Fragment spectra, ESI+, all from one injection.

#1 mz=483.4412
- 85.102,1000 C6H13+
- 71.086,928 C5H11+
- 57.071,905 C4H9+
- 129.055,745 C6H9O3+
- 147.065,686 C6H11O4+
- 101.060,587 C5H9O2+
- 111.045,382 C6H7O2+
- 99.118,198 C7H15+
- 83.050,58 C5H7O+
- 72.090,38
- 352.845,38
- 148.069,38
- 113.133,38
- 177.033,36
- 58.074,34
- 98.108,30
- 403.756,26
- 130.058,25
- 262.954,24
- 209.185,24
- 140.027,23
- 356.840,23
- 440.273,23
- 51.917,20
Interpretation: C30H59O4+; most likely C30H58O4 as [M+H]+. No structure assigned. Class: Fatty Acyls. Confidence 0.97. Retention time: 13.9 min.
Chance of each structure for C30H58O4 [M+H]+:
bis(10-methylundecyl) hexanedioate, CC(C)CCCCCCCCCOC(=O)CCCCC(=O)OCCCCCCCCCC(C)C, p=24%
didodecyl hexanedioate, CCCCCCCCCCCCOC(=O)CCCCC(=O)OCCCCCCCCCCCC, p=9%
bis(2-ethyldecyl) hexanedioate, CCCCCCCCC(CC)COC(=O)CCCCC(=O)OCC(CC)CCCCCCCC, p=5%
bis(2-butyloctyl) hexanedioate, CCCCCCC(CCCC)COC(=O)CCCCC(=O)OCC(CCCC)CCCCCC, p=4%
none of these, p=58%

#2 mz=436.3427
- 149.024,1000 C8H5O3+
- 167.034,162 C8H7O4+
- 71.086,135 C5H11+
- 57.071,113 C4H9+
- 98.985,77
- 68.893,70
- 150.027,61
- 226.894,22
- 68.889,22
- 83.086,21
Interpretation: C26H46NO4+; most likely C26H42O4 as [M+NH4]+. No structure assigned. Class: Benzene and substituted derivatives. Confidence 0.91. Retention time: 14.0 min.
Chance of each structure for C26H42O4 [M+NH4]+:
Dinonyl phthalate, CCCCCCCCCOC(=O)c1ccccc1C(=O)OCCCCCCCCC, p=11%
Octyl decyl phthalate, CCCCCCCCCCOC(=O)c1ccccc1C(=O)OCCCCCCCC, p=5%
1-O-heptyl 2-O-undecyl benzene-1,2-dicarboxylate, CCCCCCCCCCCOC(=O)c1ccccc1C(=O)OCCCCCCC, p=4%
bis(2-ethylheptyl) benzene-1,2-dicarboxylate, CCCCCC(CC)COC(=O)c1ccccc1C(=O)OCC(CC)CCCCC, p=3%
none of these, p=77%

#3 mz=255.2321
- 83.086,1000 C6H11+
- 98.985,761
- 81.071,731 C6H9+
- 95.086,718 C7H11+
- 97.102,715 C7H13+
- 69.071,693 C5H9+
- 57.071,669 C4H9+
- 215.901,611
- 113.108,607
- 135.117,504 C10H15+
- 71.086,496 C5H11+
- 121.101,458 C9H13+
- 109.102,454 C8H13+
- 244.860,428
- 149.133,376
- 85.102,324 C6H13+
- 123.117,303 C9H15+
- 197.891,281
- 231.900,277
- 219.212,276 C16H27+ (loss of 2 H2O)
- 226.895,266
- 107.086,260 C8H11+
- 114.116,256
- 67.055,254 C5H7+
- 164.900,252
- 125.097,250 C8H13O+
- 93.071,248 C7H9+
- 97.065,247 C6H9O+
Interpretation: The ion is C16H31O2+. Possibly formed in the source. Confidence 1.00. Retention time: 14.0 min.

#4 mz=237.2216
- 95.086,1000 C7H11+
- 219.211,913 C16H27+ (loss of H2O)
- 83.086,888 C6H11+
- 121.102,876 C9H13+
- 135.117,820 C10H15+
- 109.102,804 C8H13+
- 81.071,799 C6H9+
- 237.221,786 C16H29O+ (precursor)
- 97.102,730 C7H13+
- 213.922,692
- 203.912,621
- 69.071,587 C5H9+
- 233.922,556
- 123.117,549 C9H15+
- 149.133,532 C11H17+ (loss of C5H12O)
- 213.942,502
- 107.086,489 C8H11+
- 57.071,464 C4H9+
- 226.894,405
- 133.975,401
- 163.148,387 C12H19+ (loss of C4H10O)
- 97.065,381 C6H9O+
- 203.939,376
- 93.071,361 C7H9+
- 225.887,329
- 111.081,328 C7H11O+
- 137.133,314 C10H17+
- 131.975,274
Interpretation: The ion is C16H29O+. Confidence 1.00. Retention time: 14.0 min.

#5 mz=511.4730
- 71.086,1000 C5H11+
- 85.102,775 C6H13+
- 129.055,723 C6H9O3+
- 57.071,650 C4H9+
- 147.065,536 C6H11O4+
- 101.060,490 C5H9O2+
- 111.044,421 C6H7O2+
- 99.117,136 C7H15+
- 113.133,87 C8H17+
- 83.050,51 C5H7O+
- 127.149,36
- 72.090,34
- 148.069,33
- 130.058,27
- 55.055,25
- 86.105,25
Interpretation: The ion is C32H63O4+. Class: Fatty Acyls. Confidence 0.98. Retention time: 14.0 min.

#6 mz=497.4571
- 71.086,1000 C5H11+
- 85.102,932 C6H13+
- 57.071,776 C4H9+
- 129.055,679 C6H9O3+
- 147.065,544 C6H11O4+
- 101.060,467 C5H9O2+
- 111.045,340 C6H7O2+
- 99.117,152 C7H15+
- 113.133,73 C8H17+
- 72.090,49
- 130.058,41
- 55.055,33
- 86.105,30
- 148.069,28
- 97.102,28
- 111.117,27
- 127.148,27
- 83.050,24
Interpretation: Formula C31H60O4 ([M+H]+), rings plus double bonds: 2. No structure assigned. Retention time: 14.0 min.

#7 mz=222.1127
- 222.113,1000 C12H16NO3+ (precursor)
- 178.123,711 C11H16NO+ (loss of CO2)
- 119.050,578 C8H7O+
- 58.066,360 C3H8N+
- 149.024,253 C8H5O3+ (loss of C4H11N)
- 163.039,185 C9H7O3+ (loss of C3H9N)
- 179.126,81
- 135.044,77 C8H7O2+ (loss of C4H9NO)
- 111.081,59 C7H11O+
- 91.054,57 C7H7+
- 95.086,51 C7H11+
- 109.102,50 C8H13+
- 81.071,49 C6H9+
- 120.053,49
- 107.086,47 C8H11+
- 193.159,47
- 121.102,46 C9H13+
- 175.148,40
- 121.065,39 C8H9O+
- 83.086,35 C6H11+
- 57.071,33 C4H9+
- 153.091,32 C9H13O2+ (loss of C3H3NO)
- 133.101,31 C10H13+ (loss of C2H3NO3)
- 59.074,30
- 216.980,30
- 165.055,29 C9H9O3+ (loss of C3H7N)
- 179.107,29 C11H15O2+ (loss of HNCO)
- 69.071,26
Interpretation: The ion is C12H16NO3+. Confidence 1.00. Retention time: 14.0 min.

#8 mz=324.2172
- 149.024,1000 C8H5O3+
- 253.881,391
- 300.850,252
- 278.822,240
- 57.071,210 C4H9+
- 109.102,154 C8H13+
- 272.854,112
- 95.087,91 C7H11+
- 221.871,71
- 295.853,66
- 271.847,61
- 296.859,56
- 83.086,55 C6H11+
- 97.102,54 C7H13+
- 226.895,50
- 299.844,50
- 301.853,47
- 266.958,47
- 69.071,46 C5H9+
- 71.086,44 C5H11+
- 267.898,44
- 298.872,43
- 135.080,40
- 81.070,39
- 301.059,37
- 98.106,37
- 224.927,36
- 97.029,35
Interpretation: C18H30NO4+; most likely C18H26O4 as [M+NH4]+. No structure assigned. Class: Benzene and substituted derivatives. Confidence 0.92. Retention time: 14.1 min.
Chance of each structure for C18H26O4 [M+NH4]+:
Decyl hydrogen phthalate, CCCCCCCCCCOC(=O)c1ccccc1C(=O)O, p=6%
Dipentyl phthalate, CCCCCOC(=O)c1ccccc1C(=O)OCCCCC, p=5%
Monoisodecyl phthalate, CC(C)CCCCCCCOC(=O)c1ccccc1C(=O)O, p=3%
none of these, p=86%

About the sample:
Sample origin: Mus musculus
Mass spectrometer: Q Exactive Plus
Sample metadata: strain: Neuro-2a; treatment: acetamiprid; material: cells
Data set: Integrated non-targeted lipidomics and metabolomics analyses for fluctuations of neonicotinoids imidacloprid and acetamiprid on Neuro-2a cells
